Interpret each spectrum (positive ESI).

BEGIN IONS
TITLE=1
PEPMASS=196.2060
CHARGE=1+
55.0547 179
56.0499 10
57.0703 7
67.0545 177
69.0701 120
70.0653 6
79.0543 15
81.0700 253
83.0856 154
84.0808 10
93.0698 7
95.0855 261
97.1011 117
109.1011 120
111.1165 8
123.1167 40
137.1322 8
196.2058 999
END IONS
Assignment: Ion formula C13H26N+; adduct and structure open. tR 217 s.
Annotated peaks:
- 55.0547 C4H7+
- 67.0545 C5H7+
- 69.0701 C5H9+
- 79.0543 C6H7+
- 81.0700 C6H9+
- 83.0856 C6H11+
- 95.0855 C7H11+
- 97.1011 C7H13+ (C6H13N lost)
- 109.1011 C8H13+ (C5H13N lost)
- 123.1167 C9H15+ (C4H11N lost)
- 196.2058 precursor

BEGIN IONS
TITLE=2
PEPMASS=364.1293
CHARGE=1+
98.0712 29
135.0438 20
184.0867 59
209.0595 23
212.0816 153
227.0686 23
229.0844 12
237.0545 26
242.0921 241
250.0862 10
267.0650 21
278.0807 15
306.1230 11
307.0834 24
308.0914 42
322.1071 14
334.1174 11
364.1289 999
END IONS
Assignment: Likely formula C20H17N3O4 ([M+H]+, ion C20H18N3O4+). Likely class: Benzodioxoles. tR 218 s.
Annotated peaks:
- 98.0712 C4H8N3+
- 135.0438 C8H7O2+
- 184.0867 C11H10N3+
- 209.0595 C14H9O2+
- 212.0816 C12H10N3O+
- 237.0545 C15H9O3+
- 242.0921 C13H12N3O2+
- 250.0862 C16H12NO2+
- 267.0650 C16H11O4+ (C4H7N3 lost)
- 278.0807 C17H12NO3+ (C3H6N2O lost)
- 306.1230 C18H16N3O2+ (C2H2O2 lost)
- 307.0834 C18H13NO4+•
- 308.0914 C18H14NO4+ (C2H4N2 lost)
- 322.1071 C19H16NO4+ (CH2N2 lost)
- 364.1289 precursor

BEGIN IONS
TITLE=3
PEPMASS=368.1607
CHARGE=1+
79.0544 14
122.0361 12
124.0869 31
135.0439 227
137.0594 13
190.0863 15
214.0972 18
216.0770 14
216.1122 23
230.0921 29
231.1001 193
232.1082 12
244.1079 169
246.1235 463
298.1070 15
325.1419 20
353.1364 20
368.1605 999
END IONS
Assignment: Likely formula C20H21N3O4 ([M+H]+, ion C20H22N3O4+). Likely class: Benzodioxoles. tR 219 s.
Annotated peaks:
- 124.0869 C6H10N3+
- 135.0439 C8H7O2+
- 216.1122 C12H14N3O+
- 230.0921 C12H12N3O2+
- 231.1001 C12H13N3O2+•
- 244.1079 C13H14N3O2+
- 246.1235 C13H16N3O2+
- 368.1605 precursor

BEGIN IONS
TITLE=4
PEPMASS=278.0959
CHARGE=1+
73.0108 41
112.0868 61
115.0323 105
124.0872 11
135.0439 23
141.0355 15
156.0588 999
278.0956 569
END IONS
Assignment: Likely formula C13H15N3O2S ([M+H]+, ion C13H16N3O2S+). Likely class: Benzodioxoles. tR 218 s.
Annotated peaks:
- 73.0108 C3H5S+
- 112.0868 C5H10N3+
- 115.0323 C4H7N2S+
- 156.0588 C6H10N3S+
- 278.0956 precursor

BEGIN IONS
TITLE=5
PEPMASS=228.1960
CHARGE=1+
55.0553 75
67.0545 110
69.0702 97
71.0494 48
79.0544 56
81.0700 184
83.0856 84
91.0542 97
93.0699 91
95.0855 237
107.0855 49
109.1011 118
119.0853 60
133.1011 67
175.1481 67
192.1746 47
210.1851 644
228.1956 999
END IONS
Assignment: Likely formula C13H25NO2 ([M+H]+, ion C13H26NO2+). tR 218 s.
Ranked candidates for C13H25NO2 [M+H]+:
- 13-aminotridec-8-enoic acid, NCCCCC=CCCCCCCC(=O)O 0.41
- something else 0.59
Annotated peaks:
- 67.0545 C5H7+
- 69.0702 C5H9+
- 71.0494 C4H7O+
- 79.0544 C6H7+
- 81.0700 C6H9+
- 83.0856 C6H11+
- 91.0542 C7H7+
- 93.0699 C7H9+
- 95.0855 C7H11+
- 107.0855 C8H11+
- 109.1011 C8H13+
- 119.0853 C9H11+
- 133.1011 C10H13+ (C3H13NO2 lost)
- 175.1481 C13H19+ (2 H2O + NH3 lost)
- 192.1746 C13H22N+ (2 H2O lost)
- 210.1851 C13H24NO+ (H2O lost)
- 228.1956 precursor

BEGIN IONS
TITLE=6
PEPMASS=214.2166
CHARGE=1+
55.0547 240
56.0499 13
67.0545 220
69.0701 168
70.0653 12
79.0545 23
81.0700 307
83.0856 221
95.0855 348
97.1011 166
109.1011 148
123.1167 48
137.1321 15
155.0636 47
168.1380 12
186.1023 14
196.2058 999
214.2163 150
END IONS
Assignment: Likely formula C13H27NO ([M+H]+, ion C13H28NO+). tR 219 s.
Annotated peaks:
- 55.0547 C4H7+
- 67.0545 C5H7+
- 69.0701 C5H9+
- 81.0700 C6H9+
- 83.0856 C6H11+
- 95.0855 C7H11+
- 97.1011 C7H13+
- 109.1011 C8H13+
- 196.2058 C13H26N+ (H2O lost)
- 214.2163 precursor

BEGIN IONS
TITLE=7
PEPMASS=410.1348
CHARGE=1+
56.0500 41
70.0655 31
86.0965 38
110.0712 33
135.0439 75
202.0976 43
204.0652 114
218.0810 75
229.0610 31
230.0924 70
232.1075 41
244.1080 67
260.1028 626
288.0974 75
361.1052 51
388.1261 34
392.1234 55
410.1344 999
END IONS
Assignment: Ion formula probably C21H20N3O6+. tR 216 s.
Annotated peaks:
- 56.0500 C3H6N+
- 70.0655 C4H8N+
- 86.0965 C5H12N+
- 110.0712 C5H8N3+
- 135.0439 C8H7O2+
- 202.0976 C11H12N3O+
- 204.0652 C11H10NO3+
- 218.0810 C12H12NO3+
- 229.0610 C12H9N2O3+
- 230.0924 C12H12N3O2+
- 232.1075 C12H14N3O2+
- 244.1080 C13H14N3O2+
- 260.1028 C13H14N3O3+
- 288.0974 C14H14N3O4+
- 392.1234 C21H18N3O5+ (H2O lost)
- 410.1344 precursor

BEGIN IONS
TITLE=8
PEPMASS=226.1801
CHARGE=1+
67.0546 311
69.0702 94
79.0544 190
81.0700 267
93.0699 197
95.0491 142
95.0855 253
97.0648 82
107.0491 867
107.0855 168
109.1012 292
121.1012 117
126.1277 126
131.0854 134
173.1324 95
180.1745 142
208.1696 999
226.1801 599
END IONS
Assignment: Ion formula C13H24NO2+; adduct and structure open. tR 213 s.
Annotated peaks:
- 67.0546 C5H7+
- 69.0702 C5H9+
- 79.0544 C6H7+
- 81.0700 C6H9+
- 93.0699 C7H9+
- 95.0491 C6H7O+
- 95.0855 C7H11+
- 97.0648 C6H9O+
- 107.0491 C7H7O+
- 107.0855 C8H11+
- 109.1012 C8H13+
- 121.1012 C9H13+
- 126.1277 C8H16N+
- 131.0854 C10H11+ (C3H13NO2 lost)
- 173.1324 C13H17+ (2 H2O + NH3 lost)
- 180.1745 C12H22N+ (CH2O2 lost)
- 208.1696 C13H22NO+ (H2O lost)
- 226.1801 precursor

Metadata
Source given for the study: environmental samples
Acquired on: Q Exactive
Sample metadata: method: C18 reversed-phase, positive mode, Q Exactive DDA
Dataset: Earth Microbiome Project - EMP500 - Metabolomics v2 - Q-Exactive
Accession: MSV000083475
